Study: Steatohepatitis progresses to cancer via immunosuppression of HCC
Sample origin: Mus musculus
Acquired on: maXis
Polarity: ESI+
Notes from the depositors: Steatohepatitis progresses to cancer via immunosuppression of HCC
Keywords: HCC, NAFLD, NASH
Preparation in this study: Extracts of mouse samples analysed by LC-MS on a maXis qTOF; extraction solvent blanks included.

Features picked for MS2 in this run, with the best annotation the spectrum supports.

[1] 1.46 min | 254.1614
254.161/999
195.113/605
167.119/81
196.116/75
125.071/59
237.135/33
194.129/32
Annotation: Composition C11H20N5O2+; not identified further. Likely class: Carboxylic acids and derivatives. Estimated probability 1.00.
Peak formulas, by exact mass: 254.161 C11H20N5O2+ (precursor) | 237.135 C11H17N4O2+ (loss of NH3) | 195.113 C10H15N2O2+ (loss of CH5N3) | 194.129 C10H16N3O+ (loss of CH4N2O) | 167.119 C9H15N2O+ (loss of C2H5N3O) | 125.071 C6H9N2O+

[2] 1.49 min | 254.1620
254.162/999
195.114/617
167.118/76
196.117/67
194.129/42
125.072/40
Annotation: Likely formula C11H19N5O2 ([M+H]+, ion C11H20N5O2+). Likely class: Carboxylic acids and derivatives. Estimated probability 0.97.
Peak formulas, by exact mass: 254.162 C11H20N5O2+ (precursor) | 195.114 C10H15N2O2+ (loss of CH5N3) | 194.129 C10H16N3O+ (loss of CH4N2O) | 167.118 C9H15N2O+ (loss of C2H5N3O) | 125.072 C6H9N2O+
Possible structures for C11H19N5O2 [M+H]+ (probability): Verpacamide A, NC(N)=NCCCC1NC(=O)C2CCCN2C1=O, p=0.59 | none of these, p=0.41

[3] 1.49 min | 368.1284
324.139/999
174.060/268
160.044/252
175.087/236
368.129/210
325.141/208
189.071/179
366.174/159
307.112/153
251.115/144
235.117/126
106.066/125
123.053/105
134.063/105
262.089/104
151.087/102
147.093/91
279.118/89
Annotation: Likely formula C16H21N3O5S ([M+H]+, ion C16H22N3O5S+). Likely class: Carboxylic acids and derivatives. Estimated probability 0.92.
Peak formulas, by exact mass: 368.129 C16H22N3O5S+ (precursor) | 324.139 C15H22N3O3S+ (loss of CO2) | 307.112 C15H19N2O3S+ (loss of CH3NO2) | 279.118 C14H19N2O2S+ (loss of C2H3NO3) | 262.089 C14H16NO2S+ | 251.115 C13H17NO4+• | 175.087 C10H11N2O+ | 151.087 C8H11N2O+ | 147.093 C9H11N2+ | 134.063 C5H12NOS+ | 106.066 C7H8N+
Possible structures for C16H21N3O5S [M+H]+ (probability): CC1(C)SC(C(NC(=O)C(N)c2ccccc2)C(=O)O)NC1C(=O)O, p=0.51 | none of these, p=0.49

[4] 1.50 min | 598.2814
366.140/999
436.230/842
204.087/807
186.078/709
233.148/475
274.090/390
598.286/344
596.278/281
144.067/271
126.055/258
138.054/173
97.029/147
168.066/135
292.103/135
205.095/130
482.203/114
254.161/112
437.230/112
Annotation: Likely formula C24H43N3O14 ([M+H]+, ion C24H44N3O14+). Likely class: Organooxygen compounds. Estimated probability 0.94.
Peak formulas, by exact mass: 598.286 C24H44N3O14+ (precursor) | 482.203 C23H32NO10+ | 437.230 C22H33N2O7+ | 436.230 C18H34N3O9+ | 366.140 C14H24NO10+ | 292.103 C11H18NO8+ | 254.161 C10H24NO6+ | 233.148 C10H21N2O4+ | 204.087 C8H14NO5+ | 168.066 C8H10NO3+ | 144.067 C9H8N2+• | 126.055 C6H8NO2+ | 97.029 C5H5O2+
Possible structures for C24H43N3O14 [M+H]+ (probability): CCC(C)C(NC(=O)C(N)C(C)OC1OC(CO)C(O)C(OC2OC(CO)C(O)C(O)C2O)C1NC(C)=O)C(=O)O (in silico), p=0.11 | CC(=O)NC1C(OC(C)C(N)C(=O)NC(CC(C)C)C(=O)O)OC(CO)C(O)C1OC1OC(CO)C(O)C(O)C1O (in silico), p=0.04 | none of these, p=0.85

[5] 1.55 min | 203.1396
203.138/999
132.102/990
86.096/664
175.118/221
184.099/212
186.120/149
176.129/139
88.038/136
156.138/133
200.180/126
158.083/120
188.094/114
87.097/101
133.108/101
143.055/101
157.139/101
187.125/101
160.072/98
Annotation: Likely formula C9H18N2O3 ([M+H]+, ion C9H19N2O3+). Likely class: Carboxylic acids and derivatives. Estimated probability 0.94.
Peak formulas, by exact mass: 203.138 C9H19N2O3+ (precursor) | 176.129 C8H18NO3+ (loss of HCN) | 132.102 C6H14NO2+ (loss of C3H5NO) | 88.038 C3H6NO2+ | 86.096 C5H12N+
Possible structures for C9H18N2O3 [M+H]+ (probability): Ala-Leu, CC(C)CC(NC(=O)C(C)N)C(=O)O, p=0.25 | H-Beta-Ala-Leu-OH, CC(C)CC(NC(=O)CCN)C(=O)O, p=0.18 | Ala-Ile, CCC(C)C(NC(=O)C(C)N)C(=O)O, p=0.15 | none of these, p=0.42

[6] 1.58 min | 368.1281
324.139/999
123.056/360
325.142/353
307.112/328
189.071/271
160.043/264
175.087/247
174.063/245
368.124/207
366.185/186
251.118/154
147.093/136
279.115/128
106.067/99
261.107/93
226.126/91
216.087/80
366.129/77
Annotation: Likely formula C16H21N3O5S ([M+H]+, ion C16H22N3O5S+). Likely class: Carboxylic acids and derivatives. Estimated probability 0.93.
Peak formulas, by exact mass: 368.124 C16H22N3O5S+ (precursor) | 324.139 C15H22N3O3S+ (loss of CO2) | 307.112 C15H19N2O3S+ (loss of CH3NO2) | 279.115 C14H19N2O2S+ (loss of C2H3NO3) | 261.107 C14H17N2OS+ | 226.126 C12H20NOS+ | 216.087 C9H14NO5+ | 175.087 C10H11N2O+ | 160.043 C6H10NO2S+ | 147.093 C9H11N2+ | 123.056 C6H7N2O+
Possible structures for C16H21N3O5S [M+H]+ (probability): CC1(C)SC(C(NC(=O)C(N)c2ccccc2)C(=O)O)NC1C(=O)O, p=0.51 | none of these, p=0.49

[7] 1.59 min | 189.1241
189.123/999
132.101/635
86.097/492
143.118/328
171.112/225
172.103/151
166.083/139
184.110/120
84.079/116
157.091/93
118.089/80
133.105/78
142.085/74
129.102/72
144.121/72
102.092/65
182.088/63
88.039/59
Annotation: Likely formula C8H16N2O3 ([M+H]+, ion C8H17N2O3+). Likely class: Carboxylic acids and derivatives. Estimated probability 0.96.
Peak formulas, by exact mass: 189.123 C8H17N2O3+ (precursor) | 171.112 C8H15N2O2+ (loss of H2O) | 143.118 C7H15N2O+ (loss of CH2O2) | 142.085 C7H12NO2+ (loss of CH5NO) | 132.101 C6H14NO2+ (loss of C2H3NO) | 129.102 C6H13N2O+ (loss of C2H4O2) | 102.092 C5H12NO+ (loss of C3H5NO2) | 88.039 C3H6NO2+ | 86.097 C5H12N+
Possible structures for C8H16N2O3 [M+H]+ (probability): Gly-Ile, CCC(C)C(NC(=O)CN)C(=O)O, p=0.18 | Gly-Leu, CC(C)CC(NC(=O)CN)C(=O)O, p=0.10 | none of these, p=0.72

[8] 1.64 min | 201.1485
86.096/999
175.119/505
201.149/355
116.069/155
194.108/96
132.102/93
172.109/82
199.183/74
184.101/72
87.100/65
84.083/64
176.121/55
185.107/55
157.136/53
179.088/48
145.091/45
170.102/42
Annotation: Unknown.

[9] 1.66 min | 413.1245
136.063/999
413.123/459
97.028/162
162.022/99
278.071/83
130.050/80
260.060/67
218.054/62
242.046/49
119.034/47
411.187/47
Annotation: Likely formula C15H20N6O6S ([M+H]+, ion C15H21N6O6S+). Estimated probability 0.95.
Peak formulas, by exact mass: 413.123 C15H21N6O6S+ (precursor) | 162.022 C5H8NO3S+ | 136.063 C5H6N5+ | 130.050 C5H8NO3+ | 119.034 C4H7O4+ | 97.028 C5H5O2+
Possible structures for C15H20N6O6S [M+H]+ (probability): CC(=O)NC(CSCC1OC(n2cnc3c(N)ncnc32)C(O)C1O)C(=O)O (in silico), p=0.22 | none of these, p=0.78

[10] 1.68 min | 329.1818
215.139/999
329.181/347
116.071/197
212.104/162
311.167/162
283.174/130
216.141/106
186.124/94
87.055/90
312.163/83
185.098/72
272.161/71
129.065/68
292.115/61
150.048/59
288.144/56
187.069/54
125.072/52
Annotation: Composition C14H25N4O5+; not identified further. Estimated probability 0.92.
Peak formulas, by exact mass: 329.181 C14H25N4O5+ (precursor) | 272.161 C12H22N3O4+ (loss of C2H3NO) | 215.139 C10H19N2O3+ | 212.104 C9H14N3O3+ | 186.124 C8H16N3O2+ | 125.072 C6H9N2O+ | 116.071 C5H10NO2+ | 87.055 C3H7N2O+
Possible structures for C14H24N4O5 [M+H]+ (probability): Asn-Pro-Val, CC(C)C(NC(=O)C1CCCN1C(=O)C(N)CC(N)=O)C(=O)O, p=0.15 | Asn-Val-Pro, CC(C)C(NC(=O)C(N)CC(N)=O)C(=O)N1CCCC1C(=O)O, p=0.06 | none of these, p=0.79

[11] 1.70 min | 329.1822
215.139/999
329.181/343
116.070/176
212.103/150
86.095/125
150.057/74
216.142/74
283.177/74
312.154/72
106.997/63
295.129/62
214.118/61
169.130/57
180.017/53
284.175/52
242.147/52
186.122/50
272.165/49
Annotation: Likely formula C14H24N4O5 ([M+H]+, ion C14H25N4O5+). Estimated probability 1.00.
Peak formulas, by exact mass: 329.181 C14H25N4O5+ (precursor) | 312.154 C14H22N3O5+ (loss of NH3) | 283.177 C13H23N4O3+ (loss of CH2O2) | 215.139 C10H19N2O3+ | 214.118 C9H16N3O3+ | 212.103 C9H14N3O3+ | 106.997 C2H3O5+ | 86.095 C5H12N+
Possible structures for C14H24N4O5 [M+H]+ (probability): Asn-Pro-Val, CC(C)C(NC(=O)C1CCCN1C(=O)C(N)CC(N)=O)C(=O)O, p=0.08 | Asn-Val-Pro, CC(C)C(NC(=O)C(N)CC(N)=O)C(=O)N1CCCC1C(=O)O, p=0.05 | CC(C)C(NC(=O)C1CCCN1C(=O)CNC(=O)CN)C(=O)O (in silico), p=0.05 | none of these, p=0.82

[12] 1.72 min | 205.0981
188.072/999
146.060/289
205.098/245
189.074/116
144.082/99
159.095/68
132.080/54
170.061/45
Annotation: Level 2: Tryptophan | C11H12N2O2 | [M+H]+ | C(N)(Cc1c[nH]c2ccccc12)C(=O)O Could also be O=C(O)CNCc1c[nH]c2ccccc12. Class: Organoheterocyclic compounds / Indoles and derivatives.
Peak formulas, by exact mass: 205.098 C11H13N2O2+ (precursor) | 188.072 C11H10NO2+ (loss of NH3) | 170.061 C11H8NO+ (loss of H2O + NH3) | 146.060 C9H8NO+ (loss of C2H5NO) | 144.082 C10H10N+ (loss of CH3NO2)

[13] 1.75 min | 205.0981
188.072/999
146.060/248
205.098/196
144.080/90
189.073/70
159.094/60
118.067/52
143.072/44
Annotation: [M+H]+, C11H12N2O2, NC(Cc1c[nH]c2ccccc12)C(=O)O, Tryptophan [level 2] Alternative with the same formula: O=C(O)CNCc1c[nH]c2ccccc12. (Indoles and derivatives).
Peak formulas, by exact mass: 205.098 C11H13N2O2+ (precursor) | 188.072 C11H10NO2+ (loss of NH3) | 146.060 C9H8NO+ (loss of C2H5NO) | 144.080 C10H10N+ (loss of CH3NO2)

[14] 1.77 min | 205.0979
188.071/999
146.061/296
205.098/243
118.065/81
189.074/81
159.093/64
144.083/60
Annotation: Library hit: Tryptophan; C11H12N2O2; [M+H]+; NC(Cc1c[nH]c2ccccc12)C(=O)O. Could also be O=C(O)CNCc1c[nH]c2ccccc12.
Peak formulas, by exact mass: 205.098 C11H13N2O2+ (precursor) | 188.071 C11H10NO2+ (loss of NH3) | 159.093 C10H11N2+ (loss of CH2O2) | 146.061 C9H8NO+ (loss of C2H5NO) | 118.065 C8H8N+ (loss of C3H5NO2)

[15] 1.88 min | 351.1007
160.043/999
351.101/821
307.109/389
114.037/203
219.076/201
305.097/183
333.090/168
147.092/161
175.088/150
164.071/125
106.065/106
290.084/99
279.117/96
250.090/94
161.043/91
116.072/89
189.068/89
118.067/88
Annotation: Likely formula C16H18N2O5S ([M+H]+, ion C16H19N2O5S+). Estimated probability 0.96.
Peak formulas, by exact mass: 351.101 C16H19N2O5S+ (precursor) | 333.090 C16H17N2O4S+ (loss of H2O) | 307.109 C15H19N2O3S+ (loss of CO2) | 305.097 C15H17N2O3S+ (loss of CH2O2) | 290.084 C15H16NO3S+ (loss of CH3NO2) | 279.117 C14H19N2O2S+ (loss of C2O3) | 250.090 C13H16NO2S+ | 219.076 C11H11N2O3+ | 189.068 C7H13N2O2S+ | 175.088 C10H11N2O+ | 164.071 C9H10NO2+ | 160.043 C6H10NO2S+ | 147.092 C9H11N2+ | 116.072 C5H10NO2+ | 114.037 C5H8NS+ | 106.065 C7H8N+
Possible structures for C16H18N2O5S [M+H]+ (probability): CC1(C)SC2C(NC(=O)C(O)c3ccccc3)C(=O)N2C1C(=O)O, p=0.10 | none of these, p=0.90

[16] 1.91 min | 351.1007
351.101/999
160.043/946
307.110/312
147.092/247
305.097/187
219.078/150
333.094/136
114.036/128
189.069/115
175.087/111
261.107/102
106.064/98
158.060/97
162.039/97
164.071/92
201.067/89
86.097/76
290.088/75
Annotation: Likely formula C16H18N2O5S ([M+H]+, ion C16H19N2O5S+). Estimated probability 0.96.
Peak formulas, by exact mass: 351.101 C16H19N2O5S+ (precursor) | 307.110 C15H19N2O3S+ (loss of CO2) | 305.097 C15H17N2O3S+ (loss of CH2O2) | 261.107 C14H17N2OS+ (loss of C2H2O4) | 201.067 C11H9N2O2+ | 175.087 C10H11N2O+ | 164.071 C9H10NO2+ | 162.039 C5H8NO5+ | 160.043 C6H10NO2S+ | 158.060 C10H8NO+ | 147.092 C9H11N2+ | 106.064 C7H8N+ | 86.097 C5H12N+
Possible structures for C16H18N2O5S [M+H]+ (probability): CC1(C)SC2C(NC(=O)C(O)c3ccccc3)C(=O)N2C1C(=O)O, p=0.10 | none of these, p=0.90

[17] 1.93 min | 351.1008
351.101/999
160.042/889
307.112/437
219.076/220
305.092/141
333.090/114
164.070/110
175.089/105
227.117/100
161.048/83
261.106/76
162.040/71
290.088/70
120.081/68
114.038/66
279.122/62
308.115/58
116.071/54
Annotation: Likely formula C16H18N2O5S ([M+H]+, ion C16H19N2O5S+). Estimated probability 0.96.
Peak formulas, by exact mass: 351.101 C16H19N2O5S+ (precursor) | 333.090 C16H17N2O4S+ (loss of H2O) | 307.112 C15H19N2O3S+ (loss of CO2) | 279.122 C15H19O5+ (loss of CN2S) | 261.106 C14H17N2OS+ (loss of C2H2O4) | 227.117 C14H15N2O+ | 219.076 C11H11N2O3+ | 164.070 C9H10NO2+ | 162.040 C5H8NO5+ | 160.042 C6H10NO2S+ | 120.081 C8H10N+ | 116.071 C5H10NO2+ | 114.038 C5H8NS+
Possible structures for C16H18N2O5S [M+H]+ (probability): CC1(C)SC2C(NC(=O)C(O)c3ccccc3)C(=O)N2C1C(=O)O, p=0.10 | none of these, p=0.90

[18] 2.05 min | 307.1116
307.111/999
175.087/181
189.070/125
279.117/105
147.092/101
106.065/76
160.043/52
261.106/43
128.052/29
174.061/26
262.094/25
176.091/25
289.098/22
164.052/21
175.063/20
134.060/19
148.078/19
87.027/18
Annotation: Likely formula C15H18N2O3S ([M+H]+, ion C15H19N2O3S+). Estimated probability 0.96.
Peak formulas, by exact mass: 307.111 C15H19N2O3S+ (precursor) | 279.117 C14H19N2O2S+ (loss of CO) | 261.106 C14H17N2OS+ (loss of CH2O2) | 189.070 C7H13N2O2S+ | 175.087 C10H11N2O+ | 175.063 C10H9NO2+• | 164.052 C9H10NS+ | 160.043 C6H10NO2S+ | 148.078 C6H14NOS+ | 147.092 C9H11N2+ | 134.060 C8H8NO+ | 128.052 C6H10NS+ | 106.065 C7H8N+ | 87.027 C4H7S+

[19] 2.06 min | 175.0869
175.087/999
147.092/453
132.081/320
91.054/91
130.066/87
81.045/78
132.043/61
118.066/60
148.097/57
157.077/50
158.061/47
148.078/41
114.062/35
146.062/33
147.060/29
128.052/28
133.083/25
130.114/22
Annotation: Composition C10H11N2O+; not identified further. Estimated probability 0.99.
Peak formulas, by exact mass: 175.087 C10H11N2O+ (precursor) | 158.061 C10H8NO+ (loss of NH3) | 147.092 C9H11N2+ (loss of CO) | 132.081 C9H10N+ (loss of HNCO) | 130.066 C9H8N+ (loss of CH3NO) | 118.066 C8H8N+ (loss of C2H3NO) | 91.054 C7H7+ (loss of C3H4N2O) | 81.045 C4H5N2+ (loss of C6H6O)

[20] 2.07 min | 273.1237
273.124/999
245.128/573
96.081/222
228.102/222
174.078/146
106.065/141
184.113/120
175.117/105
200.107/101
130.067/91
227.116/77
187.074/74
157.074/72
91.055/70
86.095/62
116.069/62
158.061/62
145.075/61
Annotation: Likely formula C15H16N2O3 ([M+H]+, ion C15H17N2O3+). Estimated probability 0.81.
Peak formulas, by exact mass: 273.124 C15H17N2O3+ (precursor) | 245.128 C14H17N2O2+ (loss of CO) | 228.102 C14H14NO2+ (loss of CH3NO) | 200.107 C13H14NO+ (loss of C2H3NO2) | 184.113 C13H14N+ (loss of C2H3NO3) | 174.078 C10H10N2O+• | 158.061 C10H8NO+ | 106.065 C7H8N+ | 96.081 C6H10N+ | 91.055 C7H7+
Possible structures for C15H16N2O3 [M+H]+ (probability): Boseongazepine B, CC=C1CC2C(O)=Nc3c(OC)cccc3C(=O)N2C1, p=0.10 | none of these, p=0.90

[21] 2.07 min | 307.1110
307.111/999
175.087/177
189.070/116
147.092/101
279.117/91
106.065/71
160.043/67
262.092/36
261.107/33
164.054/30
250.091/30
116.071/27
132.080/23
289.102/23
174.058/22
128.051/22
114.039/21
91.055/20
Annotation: Composition C15H19N2O3S+; not identified further. Estimated probability 0.99.
Peak formulas, by exact mass: 307.111 C15H19N2O3S+ (precursor) | 289.102 C15H17N2O2S+ (loss of H2O) | 279.117 C14H19N2O2S+ (loss of CO) | 261.107 C14H17N2OS+ (loss of CH2O2) | 250.091 C13H16NO2S+ (loss of C2H3NO) | 189.070 C7H13N2O2S+ | 175.087 C10H11N2O+ | 174.058 C7H12NO2S+ | 164.054 C9H10NS+ | 160.043 C6H10NO2S+ | 147.092 C9H11N2+ | 132.080 C9H10N+ | 116.071 C5H10NO2+ | 106.065 C7H8N+ | 91.055 C7H7+

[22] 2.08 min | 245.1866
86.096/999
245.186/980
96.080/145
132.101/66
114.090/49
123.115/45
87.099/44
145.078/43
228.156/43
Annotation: Likely formula C12H24N2O3 ([M+H]+, ion C12H25N2O3+). Likely class: Carboxylic acids and derivatives. Estimated probability 0.95.
Peak formulas, by exact mass: 245.186 C12H25N2O3+ (precursor) | 132.101 C6H14NO2+ | 114.090 C6H12NO+ | 96.080 C6H10N+ | 86.096 C5H12N+
Possible structures for C12H24N2O3 [M+H]+ (probability): Leucylleucine, CC(C)CC(N)C(=O)NC(CC(C)C)C(=O)O, p=0.18 | H-Leu-Ile-OH, CCC(C)C(NC(=O)C(N)CC(C)C)C(=O)O, p=0.09 | H-Ile-Leu-OH, CCC(C)C(N)C(=O)NC(CC(C)C)C(=O)O, p=0.03 | none of these, p=0.70

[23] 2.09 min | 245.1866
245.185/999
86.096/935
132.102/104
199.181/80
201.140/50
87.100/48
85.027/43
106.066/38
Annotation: C12H24N2O3, [M+H]+: Leucylleucine or an isomer (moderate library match). CC(C)CC(N)C(=O)NC(CC(C)C)C(=O)O Alternative with the same formula: H-Leu-Ile-OH (CCC(C)C(NC(=O)C(N)CC(C)C)C(=O)O).
Peak formulas, by exact mass: 245.185 C12H25N2O3+ (precursor) | 199.181 C11H23N2O+ (loss of CH2O2) | 132.102 C6H14NO2+ | 86.096 C5H12N+

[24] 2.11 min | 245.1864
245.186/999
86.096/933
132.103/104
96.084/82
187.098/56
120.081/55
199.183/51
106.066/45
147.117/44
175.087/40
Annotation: Likely formula C12H24N2O3 ([M+H]+, ion C12H25N2O3+). Likely class: Carboxylic acids and derivatives. Estimated probability 0.94.
Peak formulas, by exact mass: 245.186 C12H25N2O3+ (precursor) | 147.117 C11H15+ (loss of CH10N2O3) | 132.103 C6H14NO2+ | 120.081 C8H10N+ | 106.066 C7H8N+ | 86.096 C5H12N+
Possible structures for C12H24N2O3 [M+H]+ (probability): Leucylleucine, CC(C)CC(N)C(=O)NC(CC(C)C)C(=O)O, p=0.11 | H-Leu-Ile-OH, CCC(C)C(NC(=O)C(N)CC(C)C)C(=O)O, p=0.08 | H-Ile-Leu-OH, CCC(C)C(N)C(=O)NC(CC(C)C)C(=O)O, p=0.04 | none of these, p=0.77

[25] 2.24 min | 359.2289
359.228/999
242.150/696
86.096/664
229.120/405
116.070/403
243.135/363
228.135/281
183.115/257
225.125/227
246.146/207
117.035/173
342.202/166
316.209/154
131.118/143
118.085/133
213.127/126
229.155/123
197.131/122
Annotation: Likely formula C16H30N4O5 ([M+H]+, ion C16H31N4O5+). Estimated probability 0.97.
Peak formulas, by exact mass: 359.228 C16H31N4O5+ (precursor) | 342.202 C16H28N3O5+ (loss of NH3) | 243.135 C11H19N2O4+ | 242.150 C11H20N3O3+ | 229.155 C11H21N2O3+ | 229.120 C10H17N2O4+ | 228.135 C10H18N3O3+ | 225.125 C11H17N2O3+ | 131.118 C6H15N2O+ | 116.070 C5H10NO2+ | 86.096 C5H12N+
Possible structures for C16H30N4O5 [M+H]+ (probability): Ile-Gln-Val, CCC(C)C(N)C(=O)NC(CCC(N)=O)C(=O)NC(C(=O)O)C(C)C, p=0.13 | Leu-Gln-Val, CC(C)CC(N)C(=O)NC(CCC(N)=O)C(=O)NC(C(=O)O)C(C)C, p=0.05 | none of these, p=0.82

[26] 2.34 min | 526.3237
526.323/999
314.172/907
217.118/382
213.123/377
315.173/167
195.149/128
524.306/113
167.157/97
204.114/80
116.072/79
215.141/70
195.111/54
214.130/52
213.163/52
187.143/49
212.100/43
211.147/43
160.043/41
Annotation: Likely formula C25H43N5O7 ([M+H]+, ion C25H44N5O7+). Likely class: Polypeptides. Estimated probability 0.95.
Peak formulas, by exact mass: 526.323 C25H44N5O7+ (precursor) | 314.172 C14H24N3O5+ | 217.118 C9H17N2O4+ | 213.163 C16H21+ | 213.123 C10H17N2O3+ | 204.114 C11H14N3O+ | 195.149 C11H19N2O+ | 187.143 C9H19N2O2+
Possible structures for C25H43N5O7 [M+H]+ (probability): CCC(C)C(NC(=O)C(N)C(C)C)C(=O)N1CCCC1C(=O)N1CCCC1C(=O)NC(C(=O)O)C(C)O (in silico), p=0.10 | CC(C)CC(NC(=O)C(N)C(C)C)C(=O)N1CCCC1C(=O)N1CCCC1C(=O)NC(C(=O)O)C(C)O (in silico), p=0.07 | none of these, p=0.83

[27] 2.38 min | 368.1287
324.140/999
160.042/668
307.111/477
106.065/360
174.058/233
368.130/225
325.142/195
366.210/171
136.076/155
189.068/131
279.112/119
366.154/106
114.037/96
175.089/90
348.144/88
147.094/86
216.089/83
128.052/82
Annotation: Likely formula C16H21N3O5S ([M+H]+, ion C16H22N3O5S+). Likely class: Carboxylic acids and derivatives. Estimated probability 0.92.
Peak formulas, by exact mass: 368.130 C16H22N3O5S+ (precursor) | 324.140 C15H22N3O3S+ (loss of CO2) | 307.111 C15H19N2O3S+ (loss of CH3NO2) | 189.068 C7H13N2O2S+ | 175.089 C7H15N2OS+ | 174.058 C7H12NO2S+ | 160.042 C6H10NO2S+ | 147.094 C6H15N2S+ | 136.076 C8H10NO+ | 128.052 C6H10NS+ | 114.037 C5H8NS+ | 106.065 C7H8N+
Possible structures for C16H21N3O5S [M+H]+ (probability): CC1(C)SC(C(NC(=O)C(N)c2ccccc2)C(=O)O)NC1C(=O)O, p=0.51 | none of these, p=0.49

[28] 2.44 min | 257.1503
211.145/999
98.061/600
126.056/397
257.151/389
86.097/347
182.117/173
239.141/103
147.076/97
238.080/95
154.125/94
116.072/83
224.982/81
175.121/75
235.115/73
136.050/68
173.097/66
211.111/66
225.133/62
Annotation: Likely formula C12H20N2O4 ([M+H]+, ion C12H21N2O4+). Likely class: Carboxylic acids and derivatives. Estimated probability 0.91.
Peak formulas, by exact mass: 257.151 C12H21N2O4+ (precursor) | 239.141 C12H19N2O3+ (loss of H2O) | 211.145 C11H19N2O2+ (loss of CH2O2) | 182.117 C10H16NO2+ (loss of C2H5NO2) | 147.076 C5H11N2O3+ | 126.056 C6H8NO2+ | 98.061 C5H8NO+ | 86.097 C5H12N+
Possible structures for C12H20N2O4 [M+H]+ (probability): CCC(C)C(NC(=O)CN1CCCC1=O)C(=O)O, p=0.35 | CCC(C)C(NC(=O)C1CCCN1C=O)C(=O)O (in silico), p=0.07 | CCC(C)C(NC(=O)C1CCC(=O)N1C)C(=O)O, p=0.04 | none of these, p=0.54

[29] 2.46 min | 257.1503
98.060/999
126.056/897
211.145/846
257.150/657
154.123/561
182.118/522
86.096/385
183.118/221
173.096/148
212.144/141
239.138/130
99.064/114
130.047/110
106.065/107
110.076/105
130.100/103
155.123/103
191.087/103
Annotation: Likely formula C12H20N2O4 ([M+H]+, ion C12H21N2O4+). Likely class: Carboxylic acids and derivatives. Estimated probability 0.92.
Peak formulas, by exact mass: 257.150 C12H21N2O4+ (precursor) | 239.138 C12H19N2O3+ (loss of H2O) | 211.145 C11H19N2O2+ (loss of CH2O2) | 182.118 C10H16NO2+ (loss of C2H5NO2) | 154.123 C9H16NO+ | 126.056 C6H8NO2+ | 106.065 C7H8N+ | 98.060 C5H8NO+ | 86.096 C5H12N+
Possible structures for C12H20N2O4 [M+H]+ (probability): CCC(C)C(NC(=O)CN1CCCC1=O)C(=O)O, p=0.35 | CCC(C)C(NC(=O)C1CCCN1C=O)C(=O)O (in silico), p=0.07 | CCC(C)C(NC(=O)C1CCC(=O)N1C)C(=O)O, p=0.04 | none of these, p=0.54
